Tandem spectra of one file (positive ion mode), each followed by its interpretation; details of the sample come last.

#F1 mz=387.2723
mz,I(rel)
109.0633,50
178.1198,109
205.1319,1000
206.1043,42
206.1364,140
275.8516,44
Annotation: The ion is C20H36N4NaO2+. This ion alone may not settle the call. RT 1.2 min.
Annotated peaks: 178.1198: C9H17NNaO+; 205.1319: C10H18N2NaO+

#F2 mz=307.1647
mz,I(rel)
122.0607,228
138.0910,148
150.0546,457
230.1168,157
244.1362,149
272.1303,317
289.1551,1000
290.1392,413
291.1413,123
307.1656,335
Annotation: Ion C16H23N2O4+, likely [M+H]+ of C16H22N2O4; structure open. RT 2.6 min.
Annotated peaks: 122.0607: C7H8NO+; 138.0910: C8H12NO+; 150.0546: C8H8NO2+; 230.1168: C14H16NO2+ (loss of C2H7NO2); 289.1551: C16H21N2O3+ (loss of H2O); 290.1392: C16H20NO4+ (loss of NH3); 307.1656: precursor

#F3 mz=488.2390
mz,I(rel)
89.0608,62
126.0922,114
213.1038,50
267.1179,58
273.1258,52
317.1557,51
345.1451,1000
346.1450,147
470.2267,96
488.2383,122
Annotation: The ion is C25H34N3O7+. RT 2.7 min.
Annotated peaks: 126.0922: C7H12NO+; 345.1451: C18H21N2O5+; 346.1450: C22H20NO3+; 470.2267: C25H32N3O6+ (loss of H2O); 488.2383: precursor

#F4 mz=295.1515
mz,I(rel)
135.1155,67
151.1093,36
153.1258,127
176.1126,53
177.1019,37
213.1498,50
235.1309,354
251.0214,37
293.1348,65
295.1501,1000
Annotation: The ion is C14H24NaO5+. RT 2.9 min.
Annotated peaks: 151.1093: C8H16NaO+; 153.1258: C8H18NaO+; 235.1309: C12H20NaO3+ (loss of C2H4O2); 295.1501: precursor
Structure candidates for C14H24O5 [M+Na]+, most likely first: CC(=O)OC1CC(C(C)(C)O)C(OC(C)=O)CC1C (0.10); other (0.90)

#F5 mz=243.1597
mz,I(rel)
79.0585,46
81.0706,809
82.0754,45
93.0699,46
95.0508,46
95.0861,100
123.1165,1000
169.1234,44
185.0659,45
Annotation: Ion C13H23O4+, likely [M+H]+ of C13H22O4; structure open. RT 3.3 min.
Annotated peaks: 81.0706: C6H9+; 93.0699: C7H9+; 95.0861: C7H11+; 123.1165: C9H15+

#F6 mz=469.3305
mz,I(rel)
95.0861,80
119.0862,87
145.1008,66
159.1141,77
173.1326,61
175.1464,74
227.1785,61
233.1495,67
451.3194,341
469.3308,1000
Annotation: The ion is C30H45O4+. RT 3.8 min.
Annotated peaks: 95.0861: C7H11+; 119.0862: C9H11+; 145.1008: C11H13+; 173.1326: C13H17+; 227.1785: C17H23+; 451.3194: C30H43O3+ (loss of H2O); 469.3308: precursor

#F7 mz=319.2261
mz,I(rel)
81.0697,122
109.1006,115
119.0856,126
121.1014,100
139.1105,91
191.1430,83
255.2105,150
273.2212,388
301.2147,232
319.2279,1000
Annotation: The ion is C20H31O3+. RT 3.8 min.
Annotated peaks: 81.0697: C6H9+; 109.1006: C8H13+; 119.0856: C9H11+; 121.1014: C9H13+; 191.1430: C13H19O+; 255.2105: C19H27+ (loss of CH2O2 + H2O); 273.2212: C19H29O+ (loss of CH2O2); 319.2279: precursor
Structure candidates for C20H30O3 [M+H]+, most likely first: Isosteviol, CC12CCC3C(CCC4C(C)(C(=O)O)CCCC34C)(CC1=O)C2 (0.25); Steviol, C=C1CC23CCC4C(C)(C(=O)O)CCCC4(C)C2CCC1(O)C3 (0.18); other (0.57)

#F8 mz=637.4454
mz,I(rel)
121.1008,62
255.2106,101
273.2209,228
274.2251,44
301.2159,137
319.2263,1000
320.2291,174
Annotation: The ion is C40H61O6+. RT 3.8 min.
Annotated peaks: 121.1008: C9H13+; 255.2106: C19H27+; 273.2209: C19H29O+; 301.2159: C20H29O2+; 319.2263: C20H31O3+

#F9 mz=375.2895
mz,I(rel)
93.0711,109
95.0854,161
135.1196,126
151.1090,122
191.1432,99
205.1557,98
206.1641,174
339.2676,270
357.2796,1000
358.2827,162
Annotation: The ion is C24H39O3+. RT 4.1 min.
Annotated peaks: 95.0854: C7H11+; 191.1432: C13H19O+; 339.2676: C24H35O+ (loss of 2 H2O); 357.2796: C24H37O2+ (loss of H2O)

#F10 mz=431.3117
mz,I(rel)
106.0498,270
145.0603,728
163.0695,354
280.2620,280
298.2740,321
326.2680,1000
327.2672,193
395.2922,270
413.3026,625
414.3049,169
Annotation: Ion C22H43N2O6+, likely [M+H]+ of C22H42N2O6; structure open. RT 4.2 min.
Annotated peaks: 106.0498: C3H8NO3+; 145.0603: C5H9N2O3+; 298.2740: C18H36NO2+; 326.2680: C19H36NO3+; 413.3026: C22H41N2O5+ (loss of H2O)
Structure candidates for C22H42N2O6 [M+H]+, most likely first: N-3-hydroxy-13-methyl-hexadecanoyl glycyl-serine, CC(C)CCCCCCCCCCCC(O)CC(=O)NCC(=O)NC(CO)C(=O)O (0.46); CCCCCCCCCCCCCCC(O)CC(=O)NCC(=O)NC(CO)C(=O)O (in silico) (0.04); other (0.50)

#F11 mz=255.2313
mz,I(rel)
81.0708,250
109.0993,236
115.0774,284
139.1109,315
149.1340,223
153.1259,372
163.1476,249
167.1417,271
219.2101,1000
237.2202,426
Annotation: The ion is C16H31O2+. RT 4.3 min.
Annotated peaks: 81.0708: C6H9+; 139.1109: C9H15O+; 219.2101: C16H27+ (loss of 2 H2O); 237.2202: C16H29O+ (loss of H2O)

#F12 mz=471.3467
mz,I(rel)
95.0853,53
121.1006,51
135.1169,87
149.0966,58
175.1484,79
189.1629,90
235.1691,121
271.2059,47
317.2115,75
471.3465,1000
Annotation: [M+H]+ of enoxolone (C30H46O4); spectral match. CC1(C(=O)O)CCC2(C)CCC3(C)C(=CC(=O)C4C5(C)CCC(O)C(C)(C)C5CCC43C)C2C1 Ambiguous: CC1(C(=O)O)CCC2(C)CCC3(C)C(=C2C1)CC(=O)C1C2(C)CCC(O)C(C)(C)C2CCC13C fits too. RT 4.6 min.
Annotated peaks: 95.0853: C7H11+; 121.1006: C9H13+; 135.1169: C10H15+; 149.0966: C10H13O+; 175.1484: C13H19+; 189.1629: C14H21+; 235.1691: C15H23O2+; 271.2059: C19H27O+; 317.2115: C20H29O3+; 471.3465: precursor

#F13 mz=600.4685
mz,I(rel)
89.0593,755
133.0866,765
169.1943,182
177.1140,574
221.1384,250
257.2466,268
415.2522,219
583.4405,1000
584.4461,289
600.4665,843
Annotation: The ion is C30H66NO10+. RT 4.6 min.
Annotated peaks: 89.0593: C4H9O2+; 133.0866: C6H13O3+; 169.1943: C12H25+; 177.1140: C11H15NO+•; 221.1384: C10H21O5+; 257.2466: C16H33O2+; 415.2522: C18H39O10+; 583.4405: C30H63O10+ (loss of NH3); 600.4665: precursor

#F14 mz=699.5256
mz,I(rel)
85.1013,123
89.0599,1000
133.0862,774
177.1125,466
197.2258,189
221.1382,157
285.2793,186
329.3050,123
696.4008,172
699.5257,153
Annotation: Ion C36H75O12+, likely [M+H]+ of C36H74O12; structure open. Class: Organooxygen compounds. RT 5.1 min.
Annotated peaks: 85.1013: C6H13+; 89.0599: C4H9O2+; 133.0862: C6H13O3+; 177.1125: C8H17O4+; 197.2258: C14H29+; 221.1382: C10H21O5+; 285.2793: C18H37O2+; 329.3050: C20H41O3+; 699.5257: precursor
Structure candidates for C36H74O12 [M+H]+, most likely first: CCCCCCCCCCCCCCOCCOCCOCCOCCOCCOCCOCCOCCOCCOCCOCCO (0.47); other (0.53)

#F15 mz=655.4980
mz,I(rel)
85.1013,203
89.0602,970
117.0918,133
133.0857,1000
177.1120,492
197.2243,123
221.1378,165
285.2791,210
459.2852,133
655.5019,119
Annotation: Ion C34H71O11+, likely [M+H]+ of C34H70O11; structure open. RT 5.2 min.
Annotated peaks: 85.1013: C6H13+; 89.0602: C4H9O2+; 117.0918: C6H13O2+; 133.0857: C6H13O3+; 177.1120: C8H17O4+; 221.1378: C10H21O5+; 285.2791: C18H37O2+; 655.5019: precursor
Structure candidates for C34H70O11 [M+H]+, most likely first: CCCCCCCCCCCCCCOCCOCCOCCOCCOCCOCCOCCOCCOCCOCCO (0.47); other (0.53)

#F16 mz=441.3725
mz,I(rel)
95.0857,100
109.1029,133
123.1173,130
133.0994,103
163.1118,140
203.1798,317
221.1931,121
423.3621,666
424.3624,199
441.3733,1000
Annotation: The ion is C30H49O2+. RT 5.8 min.
Annotated peaks: 95.0857: C7H11+; 123.1173: C9H15+; 163.1118: C11H15O+; 203.1798: C15H23+; 423.3621: C30H47O+ (loss of H2O); 441.3733: precursor

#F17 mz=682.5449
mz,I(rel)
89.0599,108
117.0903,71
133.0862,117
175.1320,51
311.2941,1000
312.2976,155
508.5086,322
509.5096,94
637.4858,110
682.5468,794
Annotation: The ion is C36H76NO10+. RT 6.3 min.
Annotated peaks: 117.0903: C6H13O2+; 175.1320: C9H19O3+; 311.2941: C20H39O2+; 508.5086: C33H66NO2+; 637.4858: C34H69O10+ (loss of C2H7N); 682.5468: precursor

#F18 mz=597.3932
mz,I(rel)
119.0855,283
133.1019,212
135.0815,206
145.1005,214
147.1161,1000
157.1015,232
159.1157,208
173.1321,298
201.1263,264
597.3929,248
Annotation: The ion is C40H53O4+. RT 6.7 min.
Annotated peaks: 119.0855: C9H11+; 133.1019: C10H13+; 145.1005: C11H13+; 147.1161: C11H15+; 157.1015: C12H13+; 173.1321: C13H17+; 597.3929: precursor

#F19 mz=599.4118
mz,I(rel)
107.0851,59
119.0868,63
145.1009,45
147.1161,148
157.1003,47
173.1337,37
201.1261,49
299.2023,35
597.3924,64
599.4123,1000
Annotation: The ion is C40H55O4+. RT 6.9 min.
Annotated peaks: 107.0851: C8H11+; 145.1009: C11H13+; 147.1161: C11H15+; 157.1003: C12H13+; 599.4123: precursor

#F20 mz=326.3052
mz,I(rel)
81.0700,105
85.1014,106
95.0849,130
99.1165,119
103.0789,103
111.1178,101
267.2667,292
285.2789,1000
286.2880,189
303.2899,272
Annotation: The ion is C20H40NO2+. RT 7.2 min.
Annotated peaks: 81.0700: C6H9+; 85.1014: C6H13+; 95.0849: C7H11+; 99.1165: C7H15+; 285.2789: C18H37O2+ (loss of C2H3N)

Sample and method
Sample origin: Homo sapiens
Acquired on: maXis
Extract: 90% ethanol
Material: feces (swab extract)
Study: AMG 500 09202016
Repository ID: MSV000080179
